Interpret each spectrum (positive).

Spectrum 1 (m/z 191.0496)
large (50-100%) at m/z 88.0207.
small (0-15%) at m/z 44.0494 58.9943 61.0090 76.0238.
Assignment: Ion C6H11N2O3S+, likely [M+H]+ of C6H10N2O3S; structure open. (p = 0.99). Retention time: 232 s.
Chance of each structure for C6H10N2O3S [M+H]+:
2-[[(4R)-1,3-thiazolidine-4-carbonyl]amino]acetic acid, O=C(O)CNC(=O)C1CSCN1 (in silico) 13%
something else 87%
Peaks:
58.9943 C2H3S+ loss of C4H8N2O3
88.0207 C3H6NS+ loss of C3H5NO3

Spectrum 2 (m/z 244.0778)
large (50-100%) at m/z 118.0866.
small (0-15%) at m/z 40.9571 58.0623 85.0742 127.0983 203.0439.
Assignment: Ion C8H15NNaO6+, likely [M+Na]+ of C8H15NO6; structure open. Class: Organooxygen compounds. Another ion of the same compound would help confirm this. (p = 0.91). Retention time: 262 s.
Peaks:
118.0866 C5H12NO2+ loss of C3H3NaO4

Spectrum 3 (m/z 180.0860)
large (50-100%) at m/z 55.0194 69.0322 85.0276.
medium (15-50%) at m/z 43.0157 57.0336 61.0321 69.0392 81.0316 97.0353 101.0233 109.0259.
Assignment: Composition C6H14NO5+; not identified further. (p = 0.97). Retention time: 263 s.
Peaks:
57.0336 C3H5O+ loss of C3H9NO4
69.0322 C4H5O+ loss of C2H9NO4
85.0276 C4H5O2+ loss of C2H9NO3
101.0233 C4H5O3+ loss of C2H9NO2

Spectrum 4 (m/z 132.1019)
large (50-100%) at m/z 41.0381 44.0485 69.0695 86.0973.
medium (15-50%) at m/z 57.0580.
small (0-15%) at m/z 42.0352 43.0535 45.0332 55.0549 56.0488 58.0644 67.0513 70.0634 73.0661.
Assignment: Level 3: C6H13NO2 | [M+H]+ | Isoleucine or isomer | CCC(C)C(N)C(=O)O. Belongs to Carboxylic acids and derivatives. Retention time: 265 s.
Peaks:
41.0381 C3H5+ loss of C3H9NO2
44.0485 C2H6N+ loss of C4H8O2
45.0332 C2H5O+ loss of C4H9NO
55.0549 C4H7+ loss of C2H7NO2
56.0488 C3H6N+ loss of C3H8O2
58.0644 C3H8N+ loss of C3H6O2
69.0695 C5H9+ loss of CH5NO2
86.0973 C5H12N+ loss of CH2O2

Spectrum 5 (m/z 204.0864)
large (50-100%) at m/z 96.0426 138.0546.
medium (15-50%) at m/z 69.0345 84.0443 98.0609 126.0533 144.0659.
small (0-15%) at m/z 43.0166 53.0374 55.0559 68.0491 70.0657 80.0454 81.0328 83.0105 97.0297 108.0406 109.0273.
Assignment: Putatively N-acetylglucosamine (C8H15NO6, [M+H-H2O]+): CC(O)=NC1C(O)OC(CO)C(O)C1O Could also be N-Acetyl-D-Mannosamine (CC(O)=NC(C=O)C(O)C(O)C(O)CO). (Organooxygen compounds). Retention time: 270 s.
Peaks:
43.0166 C2H3O+ loss of C6H11NO4
53.0374 C4H5+ loss of C4H9NO5
68.0491 C4H6N+ loss of C4H8O5
69.0345 C4H5O+ loss of C4H9NO4
70.0657 C4H8N+ loss of C4H6O5
81.0328 C5H5O+ loss of C3H9NO4
84.0443 C4H6NO+ loss of C4H8O4
98.0609 C5H8NO+ loss of C3H6O4
109.0273 C6H5O2+ loss of C2H9NO3
138.0546 C7H8NO2+ loss of CH6O3
144.0659 C6H10NO3+ loss of C2H4O2

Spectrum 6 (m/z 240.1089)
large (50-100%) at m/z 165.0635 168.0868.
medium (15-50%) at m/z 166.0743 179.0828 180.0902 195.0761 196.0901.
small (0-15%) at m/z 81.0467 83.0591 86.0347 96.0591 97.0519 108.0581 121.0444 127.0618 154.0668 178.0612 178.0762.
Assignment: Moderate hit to Dihydrobiopterin, CC(O)C(O)C1=Nc2c(O)nc(=N)[nH]c2NC1; C9H13N5O3 as [M+H]+. The formula is firmer than the structure. Retention time: 270 s.
Peaks:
127.0618 C4H7N4O+ loss of C5H7NO2
168.0868 C6H10N5O+ loss of C3H4O2

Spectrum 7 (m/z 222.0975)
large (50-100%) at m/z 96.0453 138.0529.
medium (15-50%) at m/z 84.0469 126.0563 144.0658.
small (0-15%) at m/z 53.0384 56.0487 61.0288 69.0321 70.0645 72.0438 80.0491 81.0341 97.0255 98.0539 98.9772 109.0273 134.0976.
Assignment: Ion C8H16NO6+, likely [M+H]+ of C8H15NO6; structure open. Class: Organooxygen compounds. (p = 0.96). Retention time: 273 s.
Chance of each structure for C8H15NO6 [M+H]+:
N-acetylglucosamine, CC(=O)NC1C(O)OC(CO)C(O)C1O 37%
N-Acetyl-D-Mannosamine, CC(=O)NC(C=O)C(O)C(O)C(O)CO 11%
CC(=O)NC(C(=O)C(O)CO)C(O)CO 4%
something else 48%
Peaks:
69.0321 C4H5O+ loss of C4H11NO5
70.0645 C4H8N+ loss of C4H8O6
72.0438 C3H6NO+ loss of C5H10O5
80.0491 C5H6N+ loss of C3H10O6
81.0341 C5H5O+ loss of C3H11NO5
96.0453 C5H6NO+ loss of C3H10O5
109.0273 C6H5O2+ loss of C2H11NO4
144.0658 C6H10NO3+ loss of C2H6O3

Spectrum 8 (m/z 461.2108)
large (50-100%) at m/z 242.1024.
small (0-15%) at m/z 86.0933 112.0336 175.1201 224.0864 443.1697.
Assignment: Composition C18H34N2NaO10+; not identified further. (p = 0.97). Retention time: 273 s.
Peaks:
175.1201 C9H16N2Na+
242.1024 C11H16NO5+

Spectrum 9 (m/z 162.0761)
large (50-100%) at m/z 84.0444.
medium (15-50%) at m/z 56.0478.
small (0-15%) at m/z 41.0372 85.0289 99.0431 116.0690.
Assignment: Ion C6H12NO4+, likely [M+H]+ of C6H11NO4; structure open. (p = 0.99). Retention time: 283 s.
Chance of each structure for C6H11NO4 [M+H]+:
Glutamic acid gamma methyl ester, COC(=O)CCC(N)C(=O)O 43%
methyl glutamate, COC(=O)C(N)CCC(=O)O 6%
something else 51%
Peaks:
41.0372 C3H5+ loss of C3H7NO4
84.0444 C4H6NO+ loss of C2H6O3

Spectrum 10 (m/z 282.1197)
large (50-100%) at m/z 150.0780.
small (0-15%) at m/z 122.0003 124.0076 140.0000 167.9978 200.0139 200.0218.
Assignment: Composition C11H16N5O4+; not identified further. (p = 0.96). Retention time: 284 s.
Peaks:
150.0780 C6H8N5+ loss of C5H8O4

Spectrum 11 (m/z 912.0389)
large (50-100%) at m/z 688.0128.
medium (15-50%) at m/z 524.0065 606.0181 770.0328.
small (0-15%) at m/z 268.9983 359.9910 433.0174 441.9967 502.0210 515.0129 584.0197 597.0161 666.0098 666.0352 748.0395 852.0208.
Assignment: No confident match or formula. Retention time: 309 s.

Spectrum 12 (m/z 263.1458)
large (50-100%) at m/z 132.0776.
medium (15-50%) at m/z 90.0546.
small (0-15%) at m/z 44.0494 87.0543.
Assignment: Composition C8H19N6O4+; not identified further. Class: Carboxylic acids and derivatives. (p = 1.00). Retention time: 337 s.
Peaks:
44.0494 C2H6N+
90.0546 C3H8NO2+ loss of C5H11N5O2

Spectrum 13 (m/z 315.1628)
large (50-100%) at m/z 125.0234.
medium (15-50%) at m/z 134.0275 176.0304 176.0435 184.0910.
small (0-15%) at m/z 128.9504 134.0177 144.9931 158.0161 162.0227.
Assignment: Unknown. Retention time: 340 s.

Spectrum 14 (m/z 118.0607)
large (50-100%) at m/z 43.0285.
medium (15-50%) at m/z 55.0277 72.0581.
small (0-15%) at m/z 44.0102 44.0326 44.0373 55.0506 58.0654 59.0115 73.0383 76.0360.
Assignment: Ion C3H8N3O2+, likely [M+H]+ of C3H7N3O2; structure open. Class: Carboxylic acids and derivatives. (p = 0.98). Retention time: 341 s.
Peaks:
55.0277 C2H3N2+ loss of CH5NO2
73.0383 C2H5N2O+ loss of CH3NO

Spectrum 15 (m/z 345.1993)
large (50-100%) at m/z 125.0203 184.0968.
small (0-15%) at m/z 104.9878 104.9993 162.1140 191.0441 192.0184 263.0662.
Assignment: Composition C14H30N2NaO6+; not identified further. Another ion of the same compound would help confirm this. (p = 0.98). Retention time: 342 s.
Peaks:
184.0968 C9H14NO3+ loss of C5H16NNaO3

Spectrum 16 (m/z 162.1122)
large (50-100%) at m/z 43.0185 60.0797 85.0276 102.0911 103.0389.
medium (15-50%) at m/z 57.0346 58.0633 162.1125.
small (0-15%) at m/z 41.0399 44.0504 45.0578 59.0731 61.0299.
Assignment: Composition C7H16NO3+; not identified further. Class: Organonitrogen compounds. (p = 1.00). Retention time: 344 s.
Peaks:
43.0185 C2H3O+ loss of C5H13NO2
44.0504 C2H6N+ loss of C5H10O3
57.0346 C3H5O+ loss of C4H11NO2
60.0797 C3H10N+ loss of C4H6O3
85.0276 C4H5O2+ loss of C3H11NO
102.0911 C5H12NO+ loss of C2H4O2
103.0389 C4H7O3+ loss of C3H9N
162.1125 C7H16NO3+ precursor

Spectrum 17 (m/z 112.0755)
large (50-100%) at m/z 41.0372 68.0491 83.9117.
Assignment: Composition C6H10NO+; not identified further. (p = 0.94). Retention time: 350 s.
Peaks:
41.0372 C3H5+ loss of C3H5NO
68.0491 C4H6N+ loss of C2H4O

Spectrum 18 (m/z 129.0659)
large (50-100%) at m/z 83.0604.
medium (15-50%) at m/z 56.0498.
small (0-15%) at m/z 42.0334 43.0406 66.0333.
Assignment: Composition C5H9N2O2+; not identified further. (p = 1.00). Retention time: 350 s.
Chance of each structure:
Glutamine, NC(=O)CCC(N)C(=O)O as [M+H-H2O]+ 30%
2-Amino-4-cyanobutanoic acid, N#CCCC(N)C(=O)O as [M+H]+ 17%
5-amino-3,4-dihydro-2H-pyrrole-2-carboxylic acid, NC1=NC(C(=O)O)CC1 as [M+H]+ 6%
something else 47%
Peaks:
56.0498 C3H6N+ loss of C2H3NO2
66.0333 C4H4N+ loss of CH5NO2
83.0604 C4H7N2+ loss of CH2O2

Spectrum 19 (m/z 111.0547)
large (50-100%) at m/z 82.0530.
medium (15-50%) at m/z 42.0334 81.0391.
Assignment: Ion C5H7N2O+, likely [M+H]+ of C5H6N2O; structure open. Class: Azoles. (p = 0.92). Retention time: 353 s.
Chance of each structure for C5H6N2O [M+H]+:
Imidazole-4-acetaldehyde, O=CCc1c[nH]cn1 43%
2-(1H-imidazol-2-yl)acetaldehyde, O=CCc1ncc[nH]1 5%
something else 52%
Peaks:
42.0334 C2H4N+ loss of C3H3NO

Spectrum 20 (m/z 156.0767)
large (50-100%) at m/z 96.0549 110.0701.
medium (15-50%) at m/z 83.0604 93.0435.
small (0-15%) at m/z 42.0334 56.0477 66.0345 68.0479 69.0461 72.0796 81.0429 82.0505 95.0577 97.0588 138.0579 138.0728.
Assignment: Composition C6H10N3O2+; not identified further. (p = 1.00). Retention time: 353 s.
Peaks:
83.0604 C4H7N2+ loss of C2H3NO2
93.0435 C5H5N2+ loss of CH5NO2
96.0549 C4H6N3+ loss of C2H4O2
110.0701 C5H8N3+ loss of CH2O2

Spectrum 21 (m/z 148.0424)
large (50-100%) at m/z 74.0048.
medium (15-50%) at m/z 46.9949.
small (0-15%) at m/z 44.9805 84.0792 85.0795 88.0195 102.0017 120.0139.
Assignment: Composition C5H10NO2S+; not identified further. (p = 0.99). Retention time: 355 s.
Peaks:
44.9805 CHS+ loss of C4H9NO2
46.9949 CH3S+ loss of C4H7NO2
74.0048 C2H4NS+ loss of C3H6O2
102.0017 C3H4NOS+ loss of C2H6O

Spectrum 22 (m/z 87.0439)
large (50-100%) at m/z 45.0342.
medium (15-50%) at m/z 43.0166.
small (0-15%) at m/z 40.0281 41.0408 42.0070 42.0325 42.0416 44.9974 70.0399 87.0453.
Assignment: Ion C4H7O2+, likely [M+H]+ of C4H6O2; structure open. (p = 0.99). Retention time: 359 s.
Chance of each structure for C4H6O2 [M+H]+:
beta-Butyrolactone, CC1CC(=O)O1 22%
Crotonic acid, CC=CC(=O)O 7%
CC(=O)C(C)=O 3%
Vinyl acetate, C=COC(C)=O 3%
something else 65%
Peaks:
43.0166 C2H3O+ loss of C2H4O
44.9974 CHO2+ loss of C3H6
45.0342 C2H5O+ loss of C2H2O

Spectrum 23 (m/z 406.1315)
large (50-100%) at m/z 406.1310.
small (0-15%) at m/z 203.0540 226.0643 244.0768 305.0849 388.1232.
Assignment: [M+Na]+ of Gal.beta.1-4GlcNAc (C14H25NO11); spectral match. C1(OC2C(CO)OC(O)C(NC(C)=O)C2O)OC(CO)C(O)C(O)C1O Isomers are not excluded. Retention time: 360 s.
Peaks:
203.0540 C8H11O6+
244.0768 C8H15NNaO6+ loss of C6H10O5
388.1232 C14H23NNaO10+ loss of H2O
406.1310 C14H25NNaO11+ precursor

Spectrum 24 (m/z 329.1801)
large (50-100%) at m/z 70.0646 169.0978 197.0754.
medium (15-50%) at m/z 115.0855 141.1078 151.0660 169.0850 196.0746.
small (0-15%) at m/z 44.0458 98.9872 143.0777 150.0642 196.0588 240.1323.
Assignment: Ion C14H25N4O5+, likely [M+H]+ of C14H24N4O5; structure open. Class: Polypeptides. (p = 0.92). Retention time: 362 s.
Chance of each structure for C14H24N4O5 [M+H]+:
CC(N)C(=O)N1CCCC1C(=O)NC(C)C(=O)NC(C)C(=O)O 9%
CC(NC(=O)C(C)NC(=O)C(C)NC(=O)C1CCCN1)C(=O)O 6%
something else 85%
Peaks:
70.0646 C4H8N+
115.0855 C5H11N2O+
169.0850 C9H13O3+ loss of C5H12N4O2
169.0978 C8H13N2O2+ loss of C6H12N2O3
196.0746 C13H10NO+ loss of CH15N3O4
240.1323 C11H18N3O3+ loss of C3H7NO2

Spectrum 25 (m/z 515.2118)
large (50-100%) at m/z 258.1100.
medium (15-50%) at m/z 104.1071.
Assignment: Composition C16H41N2O12P2+; not identified further. Class: Glycerophospholipids. (p = 0.95). Retention time: 372 s.
Peaks:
104.1071 C5H14NO+

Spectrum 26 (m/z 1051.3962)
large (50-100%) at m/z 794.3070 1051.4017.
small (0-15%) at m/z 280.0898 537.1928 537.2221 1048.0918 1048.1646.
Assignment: Unknown. Retention time: 373 s.

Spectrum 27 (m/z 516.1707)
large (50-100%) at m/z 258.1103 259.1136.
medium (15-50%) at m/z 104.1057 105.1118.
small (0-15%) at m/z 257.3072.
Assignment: Composition C24H24F6N3O3+; not identified further. (p = 0.92). Retention time: 375 s.
Peaks:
104.1057 C5H14NO+

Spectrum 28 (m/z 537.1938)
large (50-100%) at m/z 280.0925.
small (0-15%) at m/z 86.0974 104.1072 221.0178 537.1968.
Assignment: Composition C16H40N2NaO12P2+; not identified further. Class: Glycerophospholipids. (p = 0.97). Retention time: 376 s.
Peaks:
104.1072 C5H14NO+
537.1968 C16H40N2NaO12P2+ precursor

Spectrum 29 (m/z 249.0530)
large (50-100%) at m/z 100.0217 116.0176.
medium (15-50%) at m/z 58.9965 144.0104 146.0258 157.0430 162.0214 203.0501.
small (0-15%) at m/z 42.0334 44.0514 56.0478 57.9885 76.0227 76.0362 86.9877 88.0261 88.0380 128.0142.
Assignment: Ion C8H13N2O5S+, likely [M+H]+ of C8H12N2O5S; structure open. Class: Carboxylic acids and derivatives. (p = 0.98). Retention time: 377 s.
Chance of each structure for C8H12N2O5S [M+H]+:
CC1(C(=O)O)NC(C(=O)NCC(=O)O)CS1 (in silico) 17%
O=C(O)CNC(=O)C1CSCC(C(=O)O)N1 (in silico) 3%
something else 80%
Peaks:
88.0380 C3H6NO2+ loss of C5H7NO3S
100.0217 C4H6NS+ loss of C4H7NO5
144.0104 C5H6NO2S+ loss of C3H7NO3
146.0258 C5H8NO2S+ loss of C3H5NO3
157.0430 C6H9N2OS+ loss of C2H4O4
162.0214 C5H8NO3S+ loss of C3H5NO2

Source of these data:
Organism or sample type: Homo sapiens
Mass spectrometer: ABI Sciex 6600 TripleTOF
Sample metadata: material: Cultured cells; genotype: circLARP2 knockout; strain: PLC/PRF/5 (PLC) hepatocellular carcinoma cell line; chromatography: HILIC; ACQUITY UPLC BEH Amide (100 x 2.1mm,1.7um)
Study: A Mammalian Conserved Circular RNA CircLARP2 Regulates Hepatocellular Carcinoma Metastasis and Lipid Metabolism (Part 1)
